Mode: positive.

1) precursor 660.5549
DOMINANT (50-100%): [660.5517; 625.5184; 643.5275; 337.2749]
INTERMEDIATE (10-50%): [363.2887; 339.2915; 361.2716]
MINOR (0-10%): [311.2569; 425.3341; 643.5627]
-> Formula only (level 4): ion C41H74NO5+; adduct uncertain. Retention 7.5 min.
Peak formulas, by exact mass: 660.5517 C41H74NO5+ (precursor) | 643.5275 C41H71O5+ loss of NH3 | 625.5184 C41H69O4+ loss of H2O + NH3 | 363.2887 C23H39O3+ | 337.2749 C21H37O3+ | 311.2569 C19H35O3+

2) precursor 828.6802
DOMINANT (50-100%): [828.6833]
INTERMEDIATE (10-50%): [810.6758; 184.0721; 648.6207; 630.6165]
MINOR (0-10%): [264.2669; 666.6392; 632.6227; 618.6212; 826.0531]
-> ether phosphatidylcholine; PC O-40:2; C48H94NO7P; [M+H]+. Retention 8.2 min.
Peak formulas, by exact mass: 828.6833 C48H95NO7P+ (precursor) | 810.6758 C48H93NO6P+ loss of H2O | 666.6392 C42H84NO4+ loss of C6H11O3P | 630.6165 C42H80NO2+ loss of C6H15O5P | 618.6212 C41H80NO2+ | 184.0721 C9H12O4+•

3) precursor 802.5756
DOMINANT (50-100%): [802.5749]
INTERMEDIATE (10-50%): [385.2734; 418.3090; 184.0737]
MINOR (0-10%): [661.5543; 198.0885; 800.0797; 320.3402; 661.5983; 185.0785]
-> The ion is C47H81NO7P+. Class: Glycerophospholipids. Retention 7.3 min.
Peak formulas, by exact mass: 802.5749 C47H81NO7P+ (precursor) | 198.0885 C6H17NO4P+ | 184.0737 C5H15NO4P+

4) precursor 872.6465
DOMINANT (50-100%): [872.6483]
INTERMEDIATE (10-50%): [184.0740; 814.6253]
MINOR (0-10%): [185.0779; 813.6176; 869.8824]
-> [M+H]+ of PC O-44:8, C52H90NO7P (rule-based lipid annotation). Retention 7.1 min.
Peak formulas, by exact mass: 872.6483 C52H91NO7P+ (precursor) | 814.6253 C50H87O6P+• | 813.6176 C50H86O6P+ loss of C2H5NO | 184.0740 C5H15NO4P+

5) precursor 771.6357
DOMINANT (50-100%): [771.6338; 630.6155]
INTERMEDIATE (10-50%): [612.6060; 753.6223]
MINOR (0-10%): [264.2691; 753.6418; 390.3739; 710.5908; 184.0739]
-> Ion C44H88N2O6P+, likely [M+H]+ of C44H87N2O6P; structure open. Class: Organic phosphoric acids and derivatives. Retention 7.8 min.
Peak formulas, by exact mass: 771.6338 C44H88N2O6P+ (precursor) | 630.6155 C42H80NO2+ loss of C2H8NO4P | 390.3739 C26H48NO+ | 264.2691 C18H34N+ | 184.0739 C5H15NO4P+

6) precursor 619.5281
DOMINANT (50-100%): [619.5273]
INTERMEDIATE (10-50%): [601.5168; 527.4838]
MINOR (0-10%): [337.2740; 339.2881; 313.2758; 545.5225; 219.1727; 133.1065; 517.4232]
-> Ion C39H71O5+, likely [M+H]+ of C39H70O5; structure open. Class: Glycerolipids. Retention 7.7 min.
Peak formulas, by exact mass: 619.5273 C39H71O5+ (precursor) | 601.5168 C39H69O4+ loss of H2O | 527.4838 C36H63O2+ loss of C3H8O3 | 339.2881 C21H39O3+ | 337.2740 C21H37O3+

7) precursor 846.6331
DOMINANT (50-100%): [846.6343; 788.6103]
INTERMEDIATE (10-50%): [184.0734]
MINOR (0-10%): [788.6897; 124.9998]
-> Lipid: PC O-42:7 (C50H88NO7P, [M+H]+). Retention 7.2 min.
Peak formulas, by exact mass: 846.6343 C50H89NO7P+ (precursor) | 788.6103 C48H85O6P+• | 184.0734 C5H15NO4P+

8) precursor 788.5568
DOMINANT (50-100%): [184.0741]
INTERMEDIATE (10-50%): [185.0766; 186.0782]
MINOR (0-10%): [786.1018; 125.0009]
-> Level 3: PC O-38:8 | C46H78NO7P | [M+H]+. Sum composition; the individual chains are not resolved. Retention 6.8 min.
Peak formulas, by exact mass: 184.0741 C5H15NO4P+ | 125.0009 C2H6O4P+

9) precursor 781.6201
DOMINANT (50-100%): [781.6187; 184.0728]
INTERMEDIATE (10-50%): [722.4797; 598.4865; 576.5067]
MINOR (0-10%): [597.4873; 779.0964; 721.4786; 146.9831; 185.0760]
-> Lipid SM 40:4;O2 (C45H85N2O6P, [M+H]+); chains and positions are not fixed. Retention 6.3 min.
Peak formulas, by exact mass: 781.6187 C45H86N2O6P+ (precursor) | 184.0728 C5H15NO4P+

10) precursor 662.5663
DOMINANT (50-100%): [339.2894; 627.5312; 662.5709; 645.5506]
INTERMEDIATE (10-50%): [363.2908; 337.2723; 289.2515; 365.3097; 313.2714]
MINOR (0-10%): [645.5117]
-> Level 3: DG 18:1_20:3 | C41H72O5 | [M+NH4]+. Retention 7.9 min.
Peak formulas, by exact mass: 662.5709 C41H76NO5+ (precursor) | 363.2908 C23H39O3+ | 339.2894 C21H39O3+ | 337.2723 C21H37O3+ | 289.2515 C20H33O+

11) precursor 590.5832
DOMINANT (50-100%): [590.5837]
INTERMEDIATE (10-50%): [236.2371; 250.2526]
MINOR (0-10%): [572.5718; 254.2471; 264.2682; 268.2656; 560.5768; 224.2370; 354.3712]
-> The ion is C39H76NO2+. Class: Sphingolipids. Retention 8.2 min.
Peak formulas, by exact mass: 590.5837 C39H76NO2+ (precursor) | 560.5768 C38H74NO+ loss of CH2O | 264.2682 C18H34N+ | 254.2471 C16H32NO+ | 250.2526 C17H32N+ | 236.2371 C16H30N+ | 224.2370 C15H30N+

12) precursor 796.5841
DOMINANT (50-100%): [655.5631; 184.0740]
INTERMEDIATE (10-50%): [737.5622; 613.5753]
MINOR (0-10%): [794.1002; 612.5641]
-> The ion is C45H83NO8P+. Class: Glycerophospholipids. Retention 7.4 min.
Peak formulas, by exact mass: 655.5631 C43H75O4+ loss of C2H8NO4P | 613.5753 C38H77O5+ loss of C7H6NO3P | 184.0740 C5H15NO4P+

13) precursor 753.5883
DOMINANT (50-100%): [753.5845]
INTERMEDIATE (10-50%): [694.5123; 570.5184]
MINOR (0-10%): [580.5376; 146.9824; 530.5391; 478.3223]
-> Lipid SM 36:1;O2 (C41H83N2O6P, [M+Na]+); chains and positions are not fixed. Retention 6.5 min.
Peak formulas, by exact mass: 753.5845 C41H83N2NaO6P+ (precursor) | 694.5123 C38H74NNaO6P+ loss of C3H9N

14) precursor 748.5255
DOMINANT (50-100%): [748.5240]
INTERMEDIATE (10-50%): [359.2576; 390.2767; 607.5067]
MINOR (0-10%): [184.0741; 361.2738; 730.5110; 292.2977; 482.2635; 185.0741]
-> The ion is C43H75NO7P+. Class: Glycerophospholipids. Retention 6.4 min.
Peak formulas, by exact mass: 748.5240 C43H75NO7P+ (precursor) | 390.2767 C20H41NO4P+ | 361.2738 C23H37O3+ | 359.2576 C23H35O3+ | 184.0741 C5H15NO4P+

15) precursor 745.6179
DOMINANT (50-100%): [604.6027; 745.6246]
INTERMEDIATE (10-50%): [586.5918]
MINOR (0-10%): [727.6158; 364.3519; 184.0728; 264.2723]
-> Ion C42H86N2O6P+, likely [M+H]+ of C42H85N2O6P; structure open. Class: Organic phosphoric acids and derivatives. Retention 7.8 min.
Peak formulas, by exact mass: 745.6246 C42H86N2O6P+ (precursor) | 727.6158 C42H84N2O5P+ loss of H2O | 604.6027 C40H78NO2+ loss of C2H8NO4P | 586.5918 C40H76NO+ loss of C2H10NO5P | 184.0728 C5H15NO4P+

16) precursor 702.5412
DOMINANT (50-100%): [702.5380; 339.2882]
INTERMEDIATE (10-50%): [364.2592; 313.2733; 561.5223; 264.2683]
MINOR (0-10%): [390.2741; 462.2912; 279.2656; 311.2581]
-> C39H76NO7P, [M+H]+: PE O-34:2 or an isomer (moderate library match). (ether phosphatidylethanolamine). Retention 7.1 min.
Peak formulas, by exact mass: 702.5380 C39H77NO7P+ (precursor) | 364.2592 C22H36O4+• | 339.2882 C21H39O3+ | 313.2733 C19H37O3+ | 311.2581 C19H35O3+

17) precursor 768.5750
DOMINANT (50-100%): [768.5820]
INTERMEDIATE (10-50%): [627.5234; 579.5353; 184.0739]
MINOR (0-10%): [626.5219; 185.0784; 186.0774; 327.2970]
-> Level 4: C40H83NO10P+. Retention 6.4 min.
Peak formulas, by exact mass: 768.5820 C40H83NO10P+ (precursor) | 579.5353 C37H71O4+ loss of C3H12NO6P | 184.0739 C5H15NO4P+

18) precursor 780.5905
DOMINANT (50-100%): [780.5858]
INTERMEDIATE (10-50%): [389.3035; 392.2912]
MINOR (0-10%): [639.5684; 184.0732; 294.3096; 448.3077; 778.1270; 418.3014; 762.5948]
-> The ion is C45H83NO7P+. Class: Glycerophospholipids. Retention 7.7 min.
Peak formulas, by exact mass: 780.5858 C45H83NO7P+ (precursor) | 639.5684 C43H75O3+ loss of C2H8NO4P | 392.2912 C20H43NO4P+ | 389.3035 C25H41O3+ | 184.0732 C5H15NO4P+

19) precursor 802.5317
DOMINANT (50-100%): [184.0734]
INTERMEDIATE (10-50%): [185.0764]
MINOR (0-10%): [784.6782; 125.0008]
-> PC 38:8, C46H76NO8P, [M+H]+; phosphatidylcholine by its class-specific fragments. Only the total of carbons and double bonds is known. Retention 8.0 min.
Peak formulas, by exact mass: 184.0734 C5H15NO4P+

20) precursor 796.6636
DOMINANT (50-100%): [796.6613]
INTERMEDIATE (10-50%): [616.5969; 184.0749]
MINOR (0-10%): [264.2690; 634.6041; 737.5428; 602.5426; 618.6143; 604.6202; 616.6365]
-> Fragments are those of a hexosylceramide. Mass fits HexCer 18:1;O2/23:1, C47H89NO8, as [M+H]+. Retention 8.0 min.
Peak formulas, by exact mass: 796.6613 C47H90NO8+ (precursor) | 634.6041 C45H78O+• | 616.6365 C42H82NO+ loss of C5H8O7 | 616.5969 C45H76+• | 264.2690 C18H34N+

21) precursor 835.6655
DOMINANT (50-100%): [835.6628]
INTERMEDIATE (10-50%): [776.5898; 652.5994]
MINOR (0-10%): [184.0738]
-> Lipid SM 42:2;O2 (C47H93N2O6P, [M+Na]+); chains and positions are not fixed. Retention 7.6 min.
Peak formulas, by exact mass: 835.6628 C47H93N2NaO6P+ (precursor) | 776.5898 C44H84NNaO6P+ loss of C3H9N | 652.5994 C42H79NNaO2+ loss of C5H14NO4P

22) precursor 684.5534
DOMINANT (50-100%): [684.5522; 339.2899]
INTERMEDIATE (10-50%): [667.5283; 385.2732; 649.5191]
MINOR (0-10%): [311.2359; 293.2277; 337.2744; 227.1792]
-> Head-group and chain ions give diacylglycerol: DG 18:1_22:6, C43H70O5, [M+NH4]+. Retention 7.5 min.
Peak formulas, by exact mass: 684.5522 C43H74NO5+ (precursor) | 667.5283 C43H71O5+ loss of NH3 | 649.5191 C43H69O4+ loss of H2O + NH3 | 385.2732 C25H37O3+ | 339.2899 C21H39O3+ | 337.2744 C21H37O3+ | 311.2359 C22H31O+ | 293.2277 C22H29+

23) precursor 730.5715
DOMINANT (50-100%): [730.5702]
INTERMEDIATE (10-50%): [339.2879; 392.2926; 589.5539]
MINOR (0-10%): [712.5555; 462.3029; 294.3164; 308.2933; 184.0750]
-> Tentative: PE O-36:2 (C41H80NO7P, [M+H]+). Only the total of carbons and double bonds is known. Compound class: ether phosphatidylethanolamine. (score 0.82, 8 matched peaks). Retention 7.7 min.
Peak formulas, by exact mass: 730.5702 C41H81NO7P+ (precursor) | 392.2926 C20H43NO4P+ | 339.2879 C21H39O3+ | 294.3164 C20H40N+ | 184.0750 C12H10NO+

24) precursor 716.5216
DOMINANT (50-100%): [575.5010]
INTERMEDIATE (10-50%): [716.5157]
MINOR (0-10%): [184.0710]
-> The ion is C39H75NO8P+. Class: Glycerophospholipids. Retention 6.2 min.
Peak formulas, by exact mass: 716.5157 C39H75NO8P+ (precursor) | 575.5010 C37H67O4+ loss of C2H8NO4P

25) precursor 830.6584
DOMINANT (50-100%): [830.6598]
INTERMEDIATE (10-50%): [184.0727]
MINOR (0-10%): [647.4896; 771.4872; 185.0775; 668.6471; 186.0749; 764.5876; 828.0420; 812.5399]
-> Ion C47H93NO8P+, likely [M+H]+ of C47H92NO8P; structure open. Class: Glycerophospholipids. Retention 8.0 min.
Peak formulas, by exact mass: 830.6598 C47H93NO8P+ (precursor) | 184.0727 C5H15NO4P+

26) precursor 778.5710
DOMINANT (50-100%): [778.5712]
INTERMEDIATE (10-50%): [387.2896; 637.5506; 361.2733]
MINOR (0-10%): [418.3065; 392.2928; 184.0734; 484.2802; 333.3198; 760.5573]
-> The ion is C45H81NO7P+. Class: Glycerophospholipids. Retention 7.4 min.
Peak formulas, by exact mass: 778.5712 C45H81NO7P+ (precursor) | 484.2802 C25H43NO6P+ | 418.3065 C22H45NO4P+ | 392.2928 C20H43NO4P+ | 387.2896 C25H39O3+ | 361.2733 C23H37O3+ | 184.0734 C5H15NO4P+

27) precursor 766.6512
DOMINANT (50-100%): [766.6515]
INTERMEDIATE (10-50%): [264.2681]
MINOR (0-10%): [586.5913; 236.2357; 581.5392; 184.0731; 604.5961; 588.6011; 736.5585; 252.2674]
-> The ion is C46H88NO7+. Retention 7.9 min.
Peak formulas, by exact mass: 766.6515 C46H88NO7+ (precursor) | 604.5961 C44H76+• | 586.5913 C40H76NO+ loss of C6H12O6 | 264.2681 C18H34N+ | 252.2674 C17H34N+ | 184.0731 C9H12O4+•

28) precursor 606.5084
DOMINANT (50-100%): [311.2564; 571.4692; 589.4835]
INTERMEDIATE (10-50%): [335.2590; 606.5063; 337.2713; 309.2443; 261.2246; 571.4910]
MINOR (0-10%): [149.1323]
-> diacylglycerol; DG 34:4; C37H64O5; [M+NH4]+. Sum composition; the individual chains are not resolved. Retention 6.8 min.
Peak formulas, by exact mass: 606.5063 C37H68NO5+ (precursor) | 589.4835 C37H65O5+ loss of NH3 | 335.2590 C21H35O3+ | 309.2443 C19H33O3+ | 149.1323 C11H17+

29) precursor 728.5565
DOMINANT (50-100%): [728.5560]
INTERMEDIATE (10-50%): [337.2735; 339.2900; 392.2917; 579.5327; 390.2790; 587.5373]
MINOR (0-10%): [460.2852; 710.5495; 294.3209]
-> Ion C41H79NO7P+, likely [M+H]+ of C41H78NO7P; structure open. Class: Glycerophospholipids. Retention 7.2 min.
Peak formulas, by exact mass: 728.5560 C41H79NO7P+ (precursor) | 710.5495 C41H77NO6P+ loss of H2O | 587.5373 C39H71O3+ loss of C2H8NO4P | 579.5327 C37H71O4+ loss of C4H8NO3P | 392.2917 C20H43NO4P+ | 339.2900 C21H39O3+ | 337.2735 C21H37O3+

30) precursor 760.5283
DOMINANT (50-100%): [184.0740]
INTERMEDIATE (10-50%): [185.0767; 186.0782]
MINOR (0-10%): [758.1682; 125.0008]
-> Lipid: PC O-36:8 (C44H74NO7P, [M+H]+). Sum composition; the individual chains are not resolved. Retention 6.2 min.
Peak formulas, by exact mass: 184.0740 C5H15NO4P+ | 125.0008 C2H6O4P+

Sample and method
Organism: Homo sapiens
Material: plasma
Method: QTOF positive mode
Project: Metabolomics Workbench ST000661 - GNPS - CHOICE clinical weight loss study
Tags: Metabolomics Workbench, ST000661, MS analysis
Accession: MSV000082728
